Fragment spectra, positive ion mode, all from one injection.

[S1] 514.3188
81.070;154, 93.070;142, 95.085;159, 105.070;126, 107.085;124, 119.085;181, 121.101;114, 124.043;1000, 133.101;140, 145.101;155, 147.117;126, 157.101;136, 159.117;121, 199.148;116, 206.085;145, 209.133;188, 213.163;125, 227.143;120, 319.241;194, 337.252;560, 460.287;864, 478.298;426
Ion C27H48NO6S+, likely [M+H]+ of C27H47NO6S; structure open. Confidence 0.96. tR 5.8 min.
Possible structures for C27H47NO6S [M+H]+ (probability): CC(CCC(=O)NCCS(C)(=O)=O)C1CCC2C3C(O)CC4CC(O)CCC4(C)C3CC(O)C12C (45%) | CC(CCC(=O)NCCS(C)(=O)=O)C1CCC2C3C(O)C(O)C4CC(O)CCC4(C)C3CCC12C (in silico) (4%) | not listed (51%)
Annotated peaks: 81.070 = C6H9+ | 93.070 = C7H9+ | 95.085 = C7H11+ | 105.070 = C8H9+ | 107.085 = C8H11+ | 119.085 = C9H11+ | 124.043 = C3H10NO2S+ | 133.101 = C10H13+ | 145.101 = C11H13+ | 147.117 = C11H15+ | 157.101 = C12H13+ | 159.117 = C12H15+ | 199.148 = C15H19+ | 206.085 = C8H16NO3S+ | 209.133 = C16H17+ | 213.163 = C16H21+ | 227.143 = C16H19O+ | 319.241 = C24H31+ loss of C3H17NO6S | 337.252 = C24H33O+ loss of C3H15NO5S | 460.287 = C27H42NO3S+ loss of 3 H2O | 478.298 = C27H44NO4S+ loss of 2 H2O

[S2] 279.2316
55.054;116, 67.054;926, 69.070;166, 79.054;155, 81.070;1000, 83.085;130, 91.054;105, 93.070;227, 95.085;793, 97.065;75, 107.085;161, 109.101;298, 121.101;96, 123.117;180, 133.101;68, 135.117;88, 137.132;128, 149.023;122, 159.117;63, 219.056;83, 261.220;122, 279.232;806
Ion formula C18H31O2+; adduct and structure open. Possibly formed in the source. Confidence 1.00. tR 5.8 min.
Annotated peaks: 55.054 = C4H7+ | 67.054 = C5H7+ | 69.070 = C5H9+ | 79.054 = C6H7+ | 81.070 = C6H9+ loss of C12H22O2 | 83.085 = C6H11+ loss of C12H20O2 | 91.054 = C7H7+ loss of C11H24O2 | 93.070 = C7H9+ loss of C11H22O2 | 95.085 = C7H11+ loss of C11H20O2 | 97.065 = C6H9O+ loss of C12H22O | 107.085 = C8H11+ loss of C10H20O2 | 109.101 = C8H13+ loss of C10H18O2 | 123.117 = C9H15+ loss of C9H16O2 | 133.101 = C10H13+ loss of C8H18O2 | 135.117 = C10H15+ loss of C8H16O2 | 137.132 = C10H17+ loss of C8H14O2 | 261.220 = C18H29O+ loss of H2O | 279.232 = C18H31O2+ precursor

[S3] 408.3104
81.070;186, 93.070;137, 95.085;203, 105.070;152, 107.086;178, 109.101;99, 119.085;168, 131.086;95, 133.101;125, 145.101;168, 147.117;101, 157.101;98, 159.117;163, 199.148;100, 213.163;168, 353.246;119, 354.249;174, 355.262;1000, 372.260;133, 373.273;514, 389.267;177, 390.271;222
Ion C24H42NO4+, likely [M+NH4]+ of C24H38O4; structure open. Confidence 0.79. tR 5.8 min.
Possible structures for C24H38O4 [M+NH4]+ (probability): 7alpha-hydroxy-3-oxo-5beta-cholan-24-oate, CC(CCC(=O)O)C1CCC2C3C(O)CC4CC(=O)CCC4(C)C3CCC12C (24%) | 12alpha-hydroxy-3-oxo-5beta-cholan-24-oate, CC(CCC(=O)O)C1CCC2C3CCC4CC(=O)CCC4(C)C3CC(O)C12C (22%) | CC(CCC(=O)O)C1CCC2C3CC(=O)C4CC(O)CCC4(C)C3CCC12C (11%) | 1alpha-Hydroxy-3-oxo-5beta-cholan-24-oic Acid, CC(CCC(=O)O)C1CCC2C3CCC4CC(=O)CC(O)C4(C)C3CCC12C (4%) | 7-Ketoisodeoxycholic acid, CC(CCC(=O)O)C1CCC2C3C(=O)CC4CCCCC4(C)C3CC(O)C12C (4%) | not listed (35%)
Annotated peaks: 81.070 = C6H9+ | 93.070 = C7H9+ | 95.085 = C7H11+ | 105.070 = C8H9+ | 107.086 = C8H11+ | 109.101 = C8H13+ | 119.085 = C9H11+ | 131.086 = C10H11+ | 133.101 = C10H13+ | 145.101 = C11H13+ | 147.117 = C11H15+ | 157.101 = C12H13+ | 159.117 = C12H15+ | 199.148 = C15H19+ | 213.163 = C16H21+ loss of C8H21NO4 | 355.262 = C24H35O2+ loss of 2 H2O + NH3 | 373.273 = C24H37O3+ loss of H2O + NH3

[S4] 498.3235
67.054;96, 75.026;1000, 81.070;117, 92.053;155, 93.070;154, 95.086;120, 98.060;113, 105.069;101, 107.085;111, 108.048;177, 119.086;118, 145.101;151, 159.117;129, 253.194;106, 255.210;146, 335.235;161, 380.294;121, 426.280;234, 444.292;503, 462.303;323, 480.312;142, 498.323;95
Ion C27H48NO5S+, likely [M+H]+ of C27H47NO5S; structure open. Confidence 0.98. tR 5.8 min.
Possible structures for C27H47NO5S [M+H]+ (probability): CSCCNC(=O)CCC(C)C1CCC2C3C(O)C(O)C4CC(O)CCC4(C)C3CC(O)C12C (in silico) (12%) | CSCCNC(=O)CCC(C)C1CCC2C3C(O)CC4(O)CC(O)CCC4(C)C3CC(O)C12C (in silico) (4%) | not listed (84%)
Annotated peaks: 67.054 = C5H7+ | 75.026 = C3H7S+ | 81.070 = C6H9+ | 92.053 = C3H10NS+ | 93.070 = C7H9+ | 95.086 = C7H11+ | 98.060 = C5H8NO+ | 105.069 = C8H9+ | 107.085 = C8H11+ | 108.048 = C3H10NOS+ | 119.086 = C9H11+ | 145.101 = C11H13+ | 159.117 = C12H15+ | 253.194 = C19H25+ | 255.210 = C19H27+ | 335.235 = C24H31O+ loss of C3H17NO4S | 380.294 = C26H38NO+ loss of CH10O4S | 426.280 = C24H42O4S+• | 444.292 = C27H42NO2S+ loss of 3 H2O | 462.303 = C27H44NO3S+ loss of 2 H2O | 480.312 = C27H46NO4S+ loss of H2O | 498.323 = C27H48NO5S+ precursor

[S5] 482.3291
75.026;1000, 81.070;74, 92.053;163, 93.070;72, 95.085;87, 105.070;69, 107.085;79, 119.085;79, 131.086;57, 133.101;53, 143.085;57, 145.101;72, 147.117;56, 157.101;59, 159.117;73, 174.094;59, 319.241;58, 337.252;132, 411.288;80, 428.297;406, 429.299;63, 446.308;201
Ion C27H48NO4S+, likely [M+H]+ of C27H47NO4S; structure open. Class: Steroids and steroid derivatives. Confidence 0.98. tR 5.9 min.
Possible structures for C27H47NO4S [M+H]+ (probability): CSCCNC(=O)CCC(C)C1CCC2C3C(O)CC4CC(O)CCC4(C)C3CC(O)C12C (45%) | CSCCNC(=O)CCC(C)C1CCC2C3C(O)C(O)C4CC(O)CCC4(C)C3CCC12C (14%) | CSCCNC(=O)CCC(C)C1C(O)CC2C3C(O)CC4CC(O)CCC4(C)C3CCC21C (in silico) (3%) | not listed (38%)
Annotated peaks: 75.026 = C3H7S+ | 81.070 = C6H9+ | 92.053 = C3H10NS+ | 93.070 = C7H9+ | 95.085 = C7H11+ | 105.070 = C8H9+ | 107.085 = C8H11+ | 119.085 = C9H11+ | 131.086 = C10H11+ | 133.101 = C10H13+ | 143.085 = C11H11+ | 145.101 = C11H13+ | 147.117 = C11H15+ | 157.101 = C12H13+ | 159.117 = C12H15+ | 174.094 = C8H16NOS+ | 319.241 = C24H31+ loss of C3H17NO4S | 337.252 = C24H33O+ loss of C3H15NO3S | 428.297 = C27H42NOS+ loss of 3 H2O | 446.308 = C27H44NO2S+ loss of 2 H2O

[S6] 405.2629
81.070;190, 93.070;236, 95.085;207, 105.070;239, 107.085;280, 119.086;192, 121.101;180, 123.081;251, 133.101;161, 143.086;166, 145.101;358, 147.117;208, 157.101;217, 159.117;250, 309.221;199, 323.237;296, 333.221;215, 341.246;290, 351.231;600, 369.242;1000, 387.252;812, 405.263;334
Ion C24H37O5+, likely [M+H]+ of C24H36O5; structure open. Confidence 0.82. tR 5.9 min.
Possible structures for C24H36O5 [M+H]+ (probability): 12alpha-hydroxy-3,7-diketocholanic acid, CC(CCC(=O)O)C1CCC2C3C(=O)CC4CC(=O)CCC4(C)C3CC(O)C12C (15%) | 3alpha,12alpha-Dihydroxy-6-oxo-5beta-chol-7-en-24-oic Acid, CC(CCC(=O)O)C1CCC2C3=CC(=O)C4CC(O)CCC4(C)C3CC(O)C21C (9%) | 6,7-diketolithocholic acid, CC(CCC(=O)O)C1CCC2C3C(=O)C(=O)C4CC(O)CCC4(C)C3CCC12C (4%) | 3alpha-Hydroxy-1,7-dioxo-5beta-cholan-24-oic Acid, CC(CCC(=O)O)C1CCC2C3C(=O)CC4CC(O)CC(=O)C4(C)C3CCC12C (4%) | 2beta,3beta-Dihydroxy-6-oxo-5alpha-chol-7-en-24-oic acid, CC(CCC(=O)O)C1CCC2C3=CC(=O)C4CC(O)C(O)CC4(C)C3CCC21C (3%) | not listed (65%)
Annotated peaks: 81.070 = C6H9+ | 93.070 = C7H9+ | 95.085 = C7H11+ | 105.070 = C8H9+ | 107.085 = C8H11+ | 119.086 = C9H11+ | 123.081 = C8H11O+ | 133.101 = C10H13+ | 143.086 = C11H11+ | 145.101 = C11H13+ | 147.117 = C11H15+ | 157.101 = C12H13+ | 159.117 = C12H15+ | 309.221 = C22H29O+ loss of C2H8O4 | 323.237 = C23H31O+ loss of CH6O4 | 333.221 = C24H29O+ loss of H8O4 | 341.246 = C23H33O2+ loss of CH2O2 + H2O | 351.231 = C24H31O2+ loss of 3 H2O | 369.242 = C24H33O3+ loss of 2 H2O | 387.252 = C24H35O4+ loss of H2O | 405.263 = C24H37O5+ precursor

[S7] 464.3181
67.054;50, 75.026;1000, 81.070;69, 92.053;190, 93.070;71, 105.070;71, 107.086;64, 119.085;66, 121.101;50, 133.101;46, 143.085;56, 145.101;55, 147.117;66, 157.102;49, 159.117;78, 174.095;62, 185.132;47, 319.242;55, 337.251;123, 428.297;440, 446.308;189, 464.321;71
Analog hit: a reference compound | CSCCNC1CCC2(C)C(C1)CC(O)C1C2CC(O)C2(C)C(C(C)CCC(=O)O)CCC12 | [M+H]+ | delta -18.0106 | -H2O. That gives C27H46NO3S+. Probably water lost: an anhydro form, or an in-source dehydration ion of the same compound; the site is not known. Treat the relationship as a lead only. tR 5.9 min.
Annotated peaks: 67.054 = C5H7+ | 75.026 = C3H7S+ | 81.070 = C6H9+ | 92.053 = C3H10NS+ | 93.070 = C7H9+ | 105.070 = C8H9+ | 107.086 = C8H11+ | 119.085 = C9H11+ | 133.101 = C10H13+ | 143.085 = C11H11+ | 145.101 = C11H13+ | 147.117 = C11H15+ | 157.102 = C12H13+ | 159.117 = C12H15+ | 185.132 = C14H17+ | 319.242 = C24H31+ loss of C3H15NO3S | 337.251 = C24H33O+ loss of C3H13NO2S | 428.297 = C27H42NOS+ loss of 2 H2O | 446.308 = C27H44NO2S+ loss of H2O | 464.321 = C27H46NO3S+ precursor

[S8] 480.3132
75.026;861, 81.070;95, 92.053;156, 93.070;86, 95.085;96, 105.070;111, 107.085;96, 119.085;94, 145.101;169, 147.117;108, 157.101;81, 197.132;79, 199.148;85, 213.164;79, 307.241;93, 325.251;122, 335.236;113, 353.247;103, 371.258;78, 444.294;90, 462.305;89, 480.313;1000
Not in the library, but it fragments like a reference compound (CSCCNC1CCC2(C)C(C1)CC(O)C1C2CC(O)C2(C)C(C(C)CCC(=O)O)CCC12) offset by -2.0157 = -H2. Ion C27H46NO4S+, neutral C27H45NO4S. Reads as two fewer hydrogens (one more ring or double bond). Treat the relationship as a lead only. tR 5.9 min.
Annotated peaks: 75.026 = C3H7S+ | 81.070 = C6H9+ | 92.053 = C3H10NS+ | 93.070 = C7H9+ | 95.085 = C7H11+ | 105.070 = C8H9+ | 107.085 = C8H11+ | 119.085 = C9H11+ | 145.101 = C11H13+ | 147.117 = C11H15+ | 157.101 = C12H13+ | 197.132 = C15H17+ | 199.148 = C15H19+ | 213.164 = C16H21+ | 335.236 = C24H31O+ loss of C3H15NO3S | 353.247 = C24H33O2+ loss of C3H13NO2S | 444.294 = C27H42NO2S+ loss of 2 H2O | 462.305 = C27H44NO3S+ loss of H2O | 480.313 = C27H46NO4S+ precursor

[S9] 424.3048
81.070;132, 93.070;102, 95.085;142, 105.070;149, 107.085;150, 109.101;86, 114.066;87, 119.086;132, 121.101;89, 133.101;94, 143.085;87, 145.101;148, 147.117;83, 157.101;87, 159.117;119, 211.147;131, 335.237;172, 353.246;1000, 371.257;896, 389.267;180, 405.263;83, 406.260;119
Ion formula C24H42NO5+; adduct and structure open. Confidence 1.00. tR 5.9 min.
Annotated peaks: 81.070 = C6H9+ | 93.070 = C7H9+ | 95.085 = C7H11+ | 105.070 = C8H9+ | 107.085 = C8H11+ | 109.101 = C8H13+ | 119.086 = C9H11+ | 133.101 = C10H13+ | 143.085 = C11H11+ | 145.101 = C11H13+ | 147.117 = C11H15+ | 157.101 = C12H13+ | 159.117 = C12H15+ | 211.147 = C16H19+ | 335.237 = C24H31O+ loss of H11NO4 | 353.246 = C24H33O2+ loss of H9NO3 | 371.257 = C24H35O3+ loss of 2 H2O + NH3 | 389.267 = C24H37O4+ loss of H2O + NH3

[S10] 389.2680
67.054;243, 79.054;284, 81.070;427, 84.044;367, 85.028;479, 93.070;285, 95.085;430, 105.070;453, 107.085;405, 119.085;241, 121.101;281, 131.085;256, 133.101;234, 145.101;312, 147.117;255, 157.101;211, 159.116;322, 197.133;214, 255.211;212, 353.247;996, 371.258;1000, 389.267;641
Ion formula C24H37O4+; adduct and structure open. Confidence 0.99. tR 5.9 min.
Possible structures for C24H36O4 [M+H]+ (probability): CC1CC(O)CC2CCC3C(CCC4(C)C(C5=CC(=O)OC5)CCC34O)C12C (6%) | C=C1C(=O)OCC1C1CCC2(O)C3CCC4CC(O)CCC4(C)C3CCC12C (5%) | CC12CCC(O)CC1CCC1C2CCC2(C)C(C3C=CC(=O)OC3)CCC12O (4%) | CC1OC(=O)C=C1C1CCC2(O)C3CCC4CC(O)CCC4(C)C3CCC12C (4%) | not listed (81%)
Annotated peaks: 67.054 = C5H7+ | 79.054 = C6H7+ | 81.070 = C6H9+ | 85.028 = C4H5O2+ | 93.070 = C7H9+ | 95.085 = C7H11+ | 105.070 = C8H9+ | 107.085 = C8H11+ | 119.085 = C9H11+ | 131.085 = C10H11+ | 133.101 = C10H13+ | 145.101 = C11H13+ | 147.117 = C11H15+ | 157.101 = C12H13+ | 159.116 = C12H15+ | 197.133 = C15H17+ loss of C9H20O4 | 255.211 = C19H27+ loss of C5H10O4 | 353.247 = C24H33O2+ loss of 2 H2O | 371.258 = C24H35O3+ loss of H2O | 389.267 = C24H37O4+ precursor

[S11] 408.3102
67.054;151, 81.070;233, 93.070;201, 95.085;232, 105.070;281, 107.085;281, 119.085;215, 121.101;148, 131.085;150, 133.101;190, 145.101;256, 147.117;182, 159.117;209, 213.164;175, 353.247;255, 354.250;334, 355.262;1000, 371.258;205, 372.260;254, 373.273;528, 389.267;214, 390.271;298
Ion formula C24H42NO4+; adduct and structure open. Class: Steroids and steroid derivatives. Confidence 1.00. tR 5.9 min.
Possible structures for C24H38O4 [M+NH4]+ (probability): Apocholic acid, CC(CCC(=O)O)C1CCC2=C3CCC4CC(O)CCC4(C)C3CC(O)C21C (37%) | 7alpha-hydroxy-3-oxo-5beta-cholan-24-oate, CC(CCC(=O)O)C1CCC2C3C(O)CC4CC(=O)CCC4(C)C3CCC12C (7%) | not listed (56%)
Annotated peaks: 67.054 = C5H7+ | 81.070 = C6H9+ | 93.070 = C7H9+ | 95.085 = C7H11+ | 105.070 = C8H9+ | 107.085 = C8H11+ | 119.085 = C9H11+ | 131.085 = C10H11+ | 133.101 = C10H13+ | 145.101 = C11H13+ | 147.117 = C11H15+ | 159.117 = C12H15+ | 213.164 = C16H21+ loss of C8H21NO4 | 355.262 = C24H35O2+ loss of 2 H2O + NH3 | 373.273 = C24H37O3+ loss of H2O + NH3

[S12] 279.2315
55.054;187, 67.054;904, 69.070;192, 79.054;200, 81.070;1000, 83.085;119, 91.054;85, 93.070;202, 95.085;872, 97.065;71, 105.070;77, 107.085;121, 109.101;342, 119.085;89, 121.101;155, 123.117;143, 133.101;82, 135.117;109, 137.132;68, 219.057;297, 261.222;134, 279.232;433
Ion formula C18H31O2+; adduct and structure open. Possibly formed in the source. Confidence 1.00. tR 5.9 min.
Annotated peaks: 55.054 = C4H7+ | 67.054 = C5H7+ | 69.070 = C5H9+ | 79.054 = C6H7+ | 81.070 = C6H9+ loss of C12H22O2 | 83.085 = C6H11+ loss of C12H20O2 | 91.054 = C7H7+ loss of C11H24O2 | 93.070 = C7H9+ loss of C11H22O2 | 95.085 = C7H11+ loss of C11H20O2 | 97.065 = C6H9O+ loss of C12H22O | 105.070 = C8H9+ loss of C10H22O2 | 107.085 = C8H11+ loss of C10H20O2 | 109.101 = C8H13+ loss of C10H18O2 | 119.085 = C9H11+ loss of C9H20O2 | 123.117 = C9H15+ loss of C9H16O2 | 133.101 = C10H13+ loss of C8H18O2 | 135.117 = C10H15+ loss of C8H16O2 | 137.132 = C10H17+ loss of C8H14O2 | 261.222 = C18H29O+ loss of H2O | 279.232 = C18H31O2+ precursor

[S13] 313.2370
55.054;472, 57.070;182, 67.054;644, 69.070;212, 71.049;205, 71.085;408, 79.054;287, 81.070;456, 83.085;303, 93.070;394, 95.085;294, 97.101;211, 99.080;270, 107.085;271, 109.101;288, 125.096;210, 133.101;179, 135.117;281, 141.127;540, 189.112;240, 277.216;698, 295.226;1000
Level 3: related to FA 18:3;O, with +H2O (+18.0106 Da). That gives C18H33O4+. Suggests water added: a hydrated form, or a less dehydrated ion of the same compound. The formula is firmer than the structure. tR 5.9 min.
Annotated peaks: 55.054 = C4H7+ | 57.070 = C4H9+ | 67.054 = C5H7+ | 69.070 = C5H9+ | 71.049 = C4H7O+ | 71.085 = C5H11+ | 79.054 = C6H7+ | 81.070 = C6H9+ | 83.085 = C6H11+ | 93.070 = C7H9+ | 95.085 = C7H11+ | 97.101 = C7H13+ | 99.080 = C6H11O+ | 107.085 = C8H11+ | 109.101 = C8H13+ | 125.096 = C8H13O+ loss of C10H20O3 | 133.101 = C10H13+ loss of C8H20O4 | 135.117 = C10H15+ loss of C8H18O4 | 141.127 = C9H17O+ loss of C9H16O3 | 277.216 = C18H29O2+ loss of 2 H2O | 295.226 = C18H31O3+ loss of H2O

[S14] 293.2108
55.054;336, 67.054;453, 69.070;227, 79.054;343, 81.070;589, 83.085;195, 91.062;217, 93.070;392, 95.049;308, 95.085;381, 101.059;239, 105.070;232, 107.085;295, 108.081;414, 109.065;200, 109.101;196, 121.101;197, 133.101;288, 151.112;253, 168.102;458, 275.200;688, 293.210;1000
Ion formula C18H29O3+; adduct and structure open. Confidence 1.00. tR 5.9 min.
Annotated peaks: 55.054 = C4H7+ | 67.054 = C5H7+ | 69.070 = C5H9+ | 79.054 = C6H7+ | 81.070 = C6H9+ | 83.085 = C6H11+ | 93.070 = C7H9+ | 95.049 = C6H7O+ loss of C12H22O2 | 95.085 = C7H11+ loss of C11H18O3 | 101.059 = C5H9O2+ loss of C13H20O | 105.070 = C8H9+ loss of C10H20O3 | 107.085 = C8H11+ loss of C10H18O3 | 109.065 = C7H9O+ loss of C11H20O2 | 109.101 = C8H13+ loss of C10H16O3 | 133.101 = C10H13+ loss of C8H16O3 | 151.112 = C10H15O+ loss of C8H14O2 | 275.200 = C18H27O2+ loss of H2O | 293.210 = C18H29O3+ precursor

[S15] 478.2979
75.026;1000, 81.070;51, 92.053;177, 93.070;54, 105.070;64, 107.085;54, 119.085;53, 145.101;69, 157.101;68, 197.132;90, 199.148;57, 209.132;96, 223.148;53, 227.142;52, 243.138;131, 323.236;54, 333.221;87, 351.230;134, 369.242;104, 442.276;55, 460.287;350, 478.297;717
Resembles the [M+H]+ spectrum of a known compound (CSCCNC1CCC2(C)C(C1)CC(O)C1C2CC(O)C2(C)C(C(C)CCC(=O)O)CCC12, m/z 482.3299); the precursor differs by -H4. That gives C27H43NO4S ([M+H]+). Likely change: four fewer hydrogens (two more double bonds or rings). The link is tentative. tR 5.9 min.
Annotated peaks: 75.026 = C3H7S+ | 81.070 = C6H9+ | 92.053 = C3H10NS+ | 93.070 = C7H9+ | 105.070 = C8H9+ | 107.085 = C8H11+ | 119.085 = C9H11+ | 145.101 = C11H13+ | 157.101 = C12H13+ | 197.132 = C15H17+ | 199.148 = C15H19+ | 209.132 = C16H17+ | 223.148 = C17H19+ | 227.142 = C16H19O+ | 333.221 = C24H29O+ loss of C3H15NO3S | 351.230 = C24H31O2+ loss of C3H13NO2S | 442.276 = C27H40NO2S+ loss of 2 H2O | 460.287 = C27H42NO3S+ loss of H2O | 478.297 = C27H44NO4S+ precursor

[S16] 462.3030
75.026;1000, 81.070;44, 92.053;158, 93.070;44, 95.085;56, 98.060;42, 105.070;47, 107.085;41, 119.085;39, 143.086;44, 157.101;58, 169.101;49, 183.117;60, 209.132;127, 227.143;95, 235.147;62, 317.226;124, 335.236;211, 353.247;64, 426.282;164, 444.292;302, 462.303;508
Tentative composition C27H44NO3S+. Possibly formed in the source. Confidence 0.51. tR 5.9 min.
Annotated peaks: 75.026 = C3H7S+ | 81.070 = C6H9+ | 92.053 = C3H10NS+ | 93.070 = C7H9+ | 95.085 = C7H11+ | 98.060 = C5H8NO+ | 105.070 = C8H9+ | 107.085 = C8H11+ | 143.086 = C11H11+ | 157.101 = C12H13+ | 169.101 = C13H13+ | 183.117 = C14H15+ | 209.132 = C16H17+ | 227.143 = C16H19O+ | 235.147 = C18H19+ | 317.226 = C24H29+ loss of C3H15NO3S | 335.236 = C24H31O+ loss of C3H13NO2S | 353.247 = C24H33O2+ loss of C3H11NOS | 426.282 = C27H40NOS+ loss of 2 H2O | 444.292 = C27H42NO2S+ loss of H2O | 462.303 = C27H44NO3S+ precursor

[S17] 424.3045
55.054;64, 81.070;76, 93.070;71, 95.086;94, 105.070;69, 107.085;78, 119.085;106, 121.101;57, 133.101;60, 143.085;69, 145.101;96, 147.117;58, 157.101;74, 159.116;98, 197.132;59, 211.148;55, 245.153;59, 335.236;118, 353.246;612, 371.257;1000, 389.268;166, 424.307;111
[M+NH4]+, C24H38O5, CC(CCC(=O)O)C1CCC2C3C(O)CC4CC(=O)CCC4(C)C3CC(O)C12C, 3-Dehydrocholic acid [level 2] Stereochemistry is not determined. tR 5.9 min.
Annotated peaks: 55.054 = C4H7+ | 81.070 = C6H9+ | 93.070 = C7H9+ | 95.086 = C7H11+ | 105.070 = C8H9+ | 107.085 = C8H11+ | 119.085 = C9H11+ | 133.101 = C10H13+ | 143.085 = C11H11+ | 145.101 = C11H13+ | 147.117 = C11H15+ | 157.101 = C12H13+ | 159.116 = C12H15+ | 197.132 = C15H17+ | 211.148 = C16H19+ | 335.236 = C24H31O+ loss of H11NO4 | 353.246 = C24H33O2+ loss of H9NO3 | 371.257 = C24H35O3+ loss of 2 H2O + NH3 | 424.307 = C24H42NO5+ precursor

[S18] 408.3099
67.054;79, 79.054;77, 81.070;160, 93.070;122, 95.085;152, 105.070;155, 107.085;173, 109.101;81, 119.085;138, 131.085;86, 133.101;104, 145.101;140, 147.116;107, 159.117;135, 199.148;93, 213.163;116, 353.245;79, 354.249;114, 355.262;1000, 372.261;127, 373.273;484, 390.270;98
Ion formula C24H42NO4+; adduct and structure open. Class: Steroids and steroid derivatives. Confidence 1.00. tR 6.0 min.
Possible structures for C24H38O4 [M+NH4]+ (probability): Apocholic acid, CC(CCC(=O)O)C1CCC2=C3CCC4CC(O)CCC4(C)C3CC(O)C21C (37%) | 7alpha-hydroxy-3-oxo-5beta-cholan-24-oate, CC(CCC(=O)O)C1CCC2C3C(O)CC4CC(=O)CCC4(C)C3CCC12C (7%) | not listed (56%)
Annotated peaks: 67.054 = C5H7+ | 79.054 = C6H7+ | 81.070 = C6H9+ | 93.070 = C7H9+ | 95.085 = C7H11+ | 105.070 = C8H9+ | 107.085 = C8H11+ | 109.101 = C8H13+ | 119.085 = C9H11+ | 131.085 = C10H11+ | 133.101 = C10H13+ | 145.101 = C11H13+ | 147.116 = C11H15+ | 159.117 = C12H15+ | 199.148 = C15H19+ | 213.163 = C16H21+ loss of C8H21NO4 | 355.262 = C24H35O2+ loss of 2 H2O + NH3 | 373.273 = C24H37O3+ loss of H2O + NH3

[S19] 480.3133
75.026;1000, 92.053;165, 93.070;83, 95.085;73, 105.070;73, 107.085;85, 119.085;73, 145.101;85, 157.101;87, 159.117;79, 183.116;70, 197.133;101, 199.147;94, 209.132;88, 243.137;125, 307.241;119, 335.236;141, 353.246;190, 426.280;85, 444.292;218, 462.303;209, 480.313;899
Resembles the [M+H]+ spectrum of a known compound (CSCCNC1CCC2(C)C(C1)CC(O)C1C2CC(O)C2(C)C(C(C)CCC(=O)O)CCC12, m/z 482.3299); the precursor differs by -H2. Ion C27H46NO4S+, neutral C27H45NO4S. Reads as two fewer hydrogens (one more ring or double bond). Treat the relationship as a lead only. tR 6.0 min.
Annotated peaks: 75.026 = C3H7S+ | 92.053 = C3H10NS+ | 93.070 = C7H9+ | 95.085 = C7H11+ | 105.070 = C8H9+ | 107.085 = C8H11+ | 119.085 = C9H11+ | 145.101 = C11H13+ | 157.101 = C12H13+ | 159.117 = C12H15+ | 183.116 = C14H15+ | 197.133 = C15H17+ | 199.147 = C15H19+ | 209.132 = C16H17+ | 243.137 = C16H19O2+ | 335.236 = C24H31O+ loss of C3H15NO3S | 353.246 = C24H33O2+ loss of C3H13NO2S | 444.292 = C27H42NO2S+ loss of 2 H2O | 462.303 = C27H44NO3S+ loss of H2O | 480.313 = C27H46NO4S+ precursor

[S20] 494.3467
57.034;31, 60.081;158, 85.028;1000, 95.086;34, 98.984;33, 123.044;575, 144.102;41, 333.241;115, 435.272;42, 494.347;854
acylcarnitine; CAR 21:4;O2; C28H47NO6; [M+H]+. tR 6.0 min.
Annotated peaks: 60.081 = C3H10N+ | 85.028 = C4H5O2+ | 123.044 = C7H7O2+ | 144.102 = C7H14NO2+ | 333.241 = C21H33O3+ loss of C7H15NO3 | 435.272 = C25H39O6+ loss of C3H9N | 494.347 = C28H48NO6+ precursor

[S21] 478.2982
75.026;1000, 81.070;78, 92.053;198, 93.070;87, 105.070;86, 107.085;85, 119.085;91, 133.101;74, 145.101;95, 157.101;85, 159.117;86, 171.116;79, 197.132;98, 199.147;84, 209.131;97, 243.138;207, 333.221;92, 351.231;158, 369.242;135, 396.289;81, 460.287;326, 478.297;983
Level 3: related to the [M+H]+ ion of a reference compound, CSCCNC1CCC2(C)C(C1)CC(O)C1C2CC(O)C2(C)C(C(C)CCC(=O)O)CCC12, with -H4 (-4.0313 Da). Likely C27H43NO4S, observed as [M+H]+. The formula is firmer than the structure. tR 6.0 min.
Annotated peaks: 75.026 = C3H7S+ | 81.070 = C6H9+ | 92.053 = C3H10NS+ | 93.070 = C7H9+ | 105.070 = C8H9+ | 107.085 = C8H11+ | 119.085 = C9H11+ | 133.101 = C10H13+ | 145.101 = C11H13+ | 157.101 = C12H13+ | 159.117 = C12H15+ | 171.116 = C13H15+ | 197.132 = C15H17+ | 199.147 = C15H19+ | 333.221 = C24H29O+ loss of C3H15NO3S | 351.231 = C24H31O2+ loss of C3H13NO2S | 460.287 = C27H42NO3S+ loss of H2O | 478.297 = C27H44NO4S+ precursor

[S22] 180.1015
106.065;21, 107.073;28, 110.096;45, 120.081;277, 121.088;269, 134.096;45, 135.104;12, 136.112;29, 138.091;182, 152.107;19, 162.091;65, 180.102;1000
Ion formula C10H14NO2+; adduct and structure open. Confidence 1.00. tR 6.0 min.
Annotated peaks: 106.065 = C7H8N+ loss of C3H6O2 | 107.073 = C7H9N+• | 110.096 = C7H12N+ loss of C3H2O2 | 120.081 = C8H10N+ loss of C2H4O2 | 134.096 = C9H12N+ loss of CH2O2 | 136.112 = C9H14N+ loss of CO2 | 138.091 = C8H12NO+ loss of C2H2O | 152.107 = C9H14NO+ loss of CO | 162.091 = C10H12NO+ loss of H2O | 180.102 = C10H14NO2+ precursor

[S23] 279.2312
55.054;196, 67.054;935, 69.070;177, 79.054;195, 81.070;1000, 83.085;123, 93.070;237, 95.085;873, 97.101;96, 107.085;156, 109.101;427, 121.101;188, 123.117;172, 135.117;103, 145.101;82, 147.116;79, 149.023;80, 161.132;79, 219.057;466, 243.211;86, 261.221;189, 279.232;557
Ion formula C18H31O2+; adduct and structure open. Possibly formed in the source. Confidence 1.00. tR 6.0 min.
Annotated peaks: 55.054 = C4H7+ | 67.054 = C5H7+ | 69.070 = C5H9+ | 79.054 = C6H7+ | 81.070 = C6H9+ loss of C12H22O2 | 83.085 = C6H11+ loss of C12H20O2 | 93.070 = C7H9+ loss of C11H22O2 | 95.085 = C7H11+ loss of C11H20O2 | 97.101 = C7H13+ loss of C11H18O2 | 107.085 = C8H11+ loss of C10H20O2 | 109.101 = C8H13+ loss of C10H18O2 | 123.117 = C9H15+ loss of C9H16O2 | 135.117 = C10H15+ loss of C8H16O2 | 145.101 = C11H13+ loss of C7H18O2 | 147.116 = C11H15+ loss of C7H16O2 | 161.132 = C12H17+ loss of C6H14O2 | 243.211 = C18H27+ loss of 2 H2O | 261.221 = C18H29O+ loss of H2O | 279.232 = C18H31O2+ precursor

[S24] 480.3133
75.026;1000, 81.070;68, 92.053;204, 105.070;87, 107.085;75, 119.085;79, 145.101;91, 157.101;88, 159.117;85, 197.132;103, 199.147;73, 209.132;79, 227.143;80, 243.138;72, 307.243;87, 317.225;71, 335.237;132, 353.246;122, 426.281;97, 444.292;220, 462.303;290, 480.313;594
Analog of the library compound (CSCCNC1CCC2(C)C(C1)CC(O)C1C2CC(O)C2(C)C(C(C)CCC(=O)O)CCC12); mass difference -2.0157, -H2. Formula C27H45NO4S, [M+H]+. Most simply two fewer hydrogens (one more ring or double bond), position undetermined. The link is tentative. tR 6.0 min.
Annotated peaks: 75.026 = C3H7S+ | 81.070 = C6H9+ | 92.053 = C3H10NS+ | 105.070 = C8H9+ | 107.085 = C8H11+ | 119.085 = C9H11+ | 145.101 = C11H13+ | 157.101 = C12H13+ | 159.117 = C12H15+ | 197.132 = C15H17+ | 199.147 = C15H19+ | 209.132 = C16H17+ | 227.143 = C16H19O+ | 243.138 = C16H19O2+ | 317.225 = C24H29+ loss of C3H17NO4S | 335.237 = C24H31O+ loss of C3H15NO3S | 353.246 = C24H33O2+ loss of C3H13NO2S | 444.292 = C27H42NO2S+ loss of 2 H2O | 462.303 = C27H44NO3S+ loss of H2O | 480.313 = C27H46NO4S+ precursor

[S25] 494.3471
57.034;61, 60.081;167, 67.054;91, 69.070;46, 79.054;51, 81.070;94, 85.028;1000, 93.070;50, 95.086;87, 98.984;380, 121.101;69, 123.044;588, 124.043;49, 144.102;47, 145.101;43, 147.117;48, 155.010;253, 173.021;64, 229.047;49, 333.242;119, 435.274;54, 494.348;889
CAR 21:4;O2, C28H47NO6, [M+H]+; acylcarnitine by its class-specific fragments. Only the carbons, unsaturation and extra oxygens of the chain are known. tR 6.0 min.
Annotated peaks: 57.034 = C3H5O+ | 60.081 = C3H10N+ | 67.054 = C5H7+ | 69.070 = C5H9+ | 79.054 = C6H7+ | 81.070 = C6H9+ | 85.028 = C4H5O2+ | 93.070 = C7H9+ | 95.086 = C7H11+ | 123.044 = C7H7O2+ | 144.102 = C7H14NO2+ | 145.101 = C11H13+ | 147.117 = C11H15+ | 333.242 = C21H33O3+ loss of C7H15NO3 | 435.274 = C25H39O6+ loss of C3H9N | 494.348 = C28H48NO6+ precursor

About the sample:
Organism: Mus musculus
Instrument: Q Exactive
Material: feces
Extract: 70% methanol
Genotype: Baat knockout
Data set: BAAT knockout mouse metabolome
Tags: Mouse, bile acid, BAAT
